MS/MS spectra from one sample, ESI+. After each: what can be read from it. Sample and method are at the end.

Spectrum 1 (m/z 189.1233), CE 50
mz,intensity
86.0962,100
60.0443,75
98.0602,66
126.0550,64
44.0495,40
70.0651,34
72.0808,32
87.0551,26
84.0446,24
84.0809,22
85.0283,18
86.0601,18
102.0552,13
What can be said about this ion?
Ion formula C8H17N2O3+; adduct and structure open. Class: Carboxylic acids and derivatives. Possibly formed in the source. Confidence 1.00. Observed at 12.3 min.

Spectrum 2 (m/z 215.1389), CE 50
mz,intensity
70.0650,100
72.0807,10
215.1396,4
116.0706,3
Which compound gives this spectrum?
Fragments: 72.0807 C4H10N+, 70.0650 C4H8N+. Ion formula C10H19N2O3+; adduct and structure open. Class: Carboxylic acids and derivatives. Possibly formed in the source. Confidence 1.00. Observed at 12.3 min.

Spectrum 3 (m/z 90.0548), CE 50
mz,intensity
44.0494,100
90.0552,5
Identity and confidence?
Ion formula C3H8NO2+; adduct and structure open. Confidence 1.00. Observed at 12.3 min.

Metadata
Organism: Escherichia coli
MS platform: Thermo Orbitrap Exploris 240
Sample: time: 4 h; material: culture supernatant; strain: clinical isolate; treatment: untreated growth control
Title: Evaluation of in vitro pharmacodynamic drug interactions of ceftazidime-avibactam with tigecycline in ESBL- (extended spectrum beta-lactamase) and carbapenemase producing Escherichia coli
